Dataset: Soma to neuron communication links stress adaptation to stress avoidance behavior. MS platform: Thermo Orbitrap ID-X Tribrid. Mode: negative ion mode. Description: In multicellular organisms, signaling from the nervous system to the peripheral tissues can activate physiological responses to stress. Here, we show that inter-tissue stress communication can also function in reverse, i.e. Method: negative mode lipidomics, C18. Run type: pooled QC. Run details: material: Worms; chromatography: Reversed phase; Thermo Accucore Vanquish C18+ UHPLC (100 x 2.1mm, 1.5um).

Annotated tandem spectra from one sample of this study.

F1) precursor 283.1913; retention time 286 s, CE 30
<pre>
283.1927(100) <C16H27O4- (precursor)>
99.0454(50) <C5H7O2->
239.2008(42) <C15H27O2->
83.0505(37) <C5H7O->
265.1818(31) <C16H25O3->
105.1439(27)
75.0680(26)
</pre>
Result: Ion formula C16H27O4-; adduct and structure open. (p = 0.97).
Chance of each structure for C16H28O4 [M-H]-: Koninginin A, CCCCCCC1OC23OC1CCC2C(O)CCC3O, p=0.10; none of these, p=0.90

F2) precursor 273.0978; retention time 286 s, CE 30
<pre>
59.0139(100) <C2H3O2->
213.0778(79) <C10H13O5->
273.0989(70) <C12H17O7- (precursor)>
169.0875(44) <C9H13O3->
87.0090(42) <C3H3O3->
57.0346(28) <C3H5O->
101.0248(21) <C4H5O3->
210.0819(19)
57.9325(18)
176.9370(18)
</pre>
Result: Ion formula C12H17O7-; adduct and structure open. (p = 0.99)

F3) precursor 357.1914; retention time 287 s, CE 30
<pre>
59.0137(100) <C2H3O2->
87.0088(49) <C3H3O3->
99.0457(34) <C5H7O2->
</pre>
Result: Ion formula C18H29O7-; adduct and structure open. (p = 0.98)

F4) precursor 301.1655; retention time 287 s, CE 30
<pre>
59.0137(100) <C2H3O2->
87.0085(28) <C3H3O3->
301.1669(23) <C15H25O6- (precursor)>
73.0295(21) <C3H5O2->
87.0447(18) <C4H7O2->
282.0526(15)
</pre>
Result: Ion formula C15H25O6-; adduct and structure open. (p = 0.98)

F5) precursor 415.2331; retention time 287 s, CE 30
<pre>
59.0139(100) <C2H3O2->
87.0087(31) <C3H3O3->
113.0613(23) <C6H9O2->
99.0452(19) <C5H7O2->
294.8899(18)
85.8803(17)
</pre>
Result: Ion formula C21H35O8-; adduct and structure open. (p = 0.98)

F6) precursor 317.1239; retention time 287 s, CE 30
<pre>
59.0138(100) <C2H3O2->
99.0453(44) <C5H7O2->
87.0087(34) <C3H3O3->
57.0346(28) <C3H5O->
257.1039(14) <C12H17O6->
</pre>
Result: Ion formula C14H21O8-; adduct and structure open. (p = 0.95)

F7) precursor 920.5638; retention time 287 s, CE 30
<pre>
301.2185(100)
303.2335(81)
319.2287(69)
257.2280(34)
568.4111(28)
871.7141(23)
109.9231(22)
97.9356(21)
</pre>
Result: No confident match or formula.

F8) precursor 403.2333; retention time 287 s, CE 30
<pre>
59.0138(100) <C2H3O2->
97.0659(8) <C6H9O->
139.0760(8) <C8H11O2->
113.0606(8) <C6H9O2->
73.0297(7) <C3H5O2->
110.8695(7)
57.0342(6) <C3H5O->
328.3781(6)
</pre>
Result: Ion formula C20H35O8-; adduct and structure open. (p = 0.95)

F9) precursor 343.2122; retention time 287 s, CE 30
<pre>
59.0137(100) <C2H3O2->
181.8379(22)
87.0090(22) <C3H3O3->
53.9590(19)
136.8851(19)
114.9534(17)
</pre>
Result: Ion formula C18H31O6-; adduct and structure open. (p = 0.93)

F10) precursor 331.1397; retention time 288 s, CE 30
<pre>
59.0138(100) <C2H3O2->
271.1194(23) <C13H19O6->
87.0086(10) <C3H3O3->
188.0429(8)
</pre>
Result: Ion formula C15H23O8-; adduct and structure open. (p = 0.99)

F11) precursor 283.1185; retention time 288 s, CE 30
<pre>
83.0498(100) <C5H7O->
59.0137(65) <C2H3O2->
205.9632(49)
57.0346(48) <C3H5O->
</pre>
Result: Ion formula C14H19O6-; adduct and structure open. (p = 0.98)

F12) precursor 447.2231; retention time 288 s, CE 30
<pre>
219.0515(100) <C8H11O7->
59.0139(74) <C2H3O2->
87.0085(36) <C3H3O3->
99.0458(30) <C5H7O2->
73.9288(30)
</pre>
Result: Ion formula C21H35O10-; adduct and structure open. (p = 0.96)

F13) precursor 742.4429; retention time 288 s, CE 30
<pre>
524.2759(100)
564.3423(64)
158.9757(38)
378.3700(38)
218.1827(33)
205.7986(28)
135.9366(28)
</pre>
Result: No annotation.

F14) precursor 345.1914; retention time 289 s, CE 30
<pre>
59.0137(100) <C2H3O2->
87.0088(22) <C3H3O3->
113.0610(14) <C6H9O2->
143.0707(13) <C7H11O3->
97.0658(13) <C6H9O->
174.8196(12)
73.0291(12) <C3H5O2->
169.0876(11) <C9H13O3->
201.7961(11)
202.1649(11)
</pre>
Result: Ion formula C17H29O7-; adduct and structure open. (p = 0.93)

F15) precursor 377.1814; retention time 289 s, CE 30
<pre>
59.0138(100) <C2H3O2->
266.7544(51)
93.9636(45)
99.0454(43) <C5H7O2->
</pre>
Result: Ion formula C17H29O9-; adduct and structure open. (p = 0.93)

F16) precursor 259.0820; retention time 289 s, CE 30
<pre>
87.0085(100) <C3H3O3->
59.0140(54) <C2H3O2->
259.0851(32) <C11H15O7- (precursor)>
99.0452(31) <C5H7O2->
111.0819(27) <C7H11O->
57.0345(26) <C3H5O->
113.0607(23) <C6H9O2->
73.0294(22) <C3H5O2->
89.0251(15) <C3H5O3->
138.1765(13)
</pre>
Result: Ion formula C11H15O7-; adduct and structure open. (p = 0.99)

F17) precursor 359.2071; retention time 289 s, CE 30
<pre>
59.0138(100) <C2H3O2->
87.0088(14) <C3H3O3->
113.0611(8) <C6H9O2->
101.0967(7) <C6H13O->
</pre>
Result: Ion formula C18H31O7-; adduct and structure open. (p = 0.98)

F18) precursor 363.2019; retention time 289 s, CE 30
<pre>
59.0138(100) <C2H3O2->
113.0606(53) <C6H9O2->
57.0347(41) <C3H5O->
182.8276(37)
97.0655(37) <C6H9O->
148.9548(36)
148.0907(35)
200.7735(33)
</pre>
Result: Ion formula C17H31O8-; adduct and structure open. (p = 0.90)

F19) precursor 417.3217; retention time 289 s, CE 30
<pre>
59.0138(100) <C2H3O2->
61.9882(10)
113.0608(9) <C6H9O2->
87.0086(9) <C3H3O3->
399.2888(8)
162.8944(7)
87.0452(6) <C4H7O2->
57.0348(6) <C3H5O->
101.0248(6) <C4H5O3->
224.0241(6)
50.9252(5)
</pre>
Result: Ion formula C23H45O6-; adduct and structure open. (p = 0.97)

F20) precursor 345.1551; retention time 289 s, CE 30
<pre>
59.0138(100) <C2H3O2->
345.1559(55) <C16H25O8- (precursor)>
87.0091(41) <C3H3O3->
97.0659(19) <C6H9O->
57.0348(17) <C3H5O->
303.9896(14)
113.0614(13) <C6H9O2->
</pre>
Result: Ion formula C16H25O8-; adduct and structure open. (p = 0.97)

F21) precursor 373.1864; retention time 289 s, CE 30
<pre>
59.0138(100) <C2H3O2->
113.0603(21) <C6H9O2->
87.0088(16) <C3H3O3->
335.2383(12)
97.0663(10) <C6H9O->
</pre>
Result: Ion formula C18H29O8-; adduct and structure open. (p = 0.94)

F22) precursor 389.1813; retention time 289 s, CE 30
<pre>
59.0138(100) <C2H3O2->
87.0090(7) <C3H3O3->
99.0454(7) <C5H7O2->
369.2838(6)
53.0463(6)
57.0721(5)
277.9141(5)
215.0641(5)
86.9085(5)
57.0342(4) <C3H5O->
</pre>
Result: Ion formula C18H29O9-; adduct and structure open. (p = 0.99)

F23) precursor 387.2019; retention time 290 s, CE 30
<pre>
59.0138(100) <C2H3O2->
387.2030(31) <C19H31O8- (precursor)>
163.0344(14)
143.0718(13) <C7H11O3->
87.0087(13) <C3H3O3->
355.9548(9)
110.9861(9)
</pre>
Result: Ion formula C19H31O8-; adduct and structure open. (p = 0.99)

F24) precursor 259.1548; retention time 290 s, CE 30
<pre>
87.0085(100) <C3H3O3->
59.0138(55) <C2H3O2->
259.1564(47) <C13H23O5- (precursor)>
99.0454(23) <C5H7O2->
153.0924(15) <C9H13O2->
113.0604(14) <C6H9O2->
196.9012(13)
57.0342(12) <C3H5O->
71.0199(11)
56.9414(11)
</pre>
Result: Ion formula C13H23O5-; adduct and structure open. (p = 0.99)

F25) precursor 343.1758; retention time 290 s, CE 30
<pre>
59.0137(100) <C2H3O2->
87.0086(24) <C3H3O3->
84.8661(20)
170.8888(18)
</pre>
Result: Ion formula C17H27O7-; adduct and structure open. (p = 0.95)
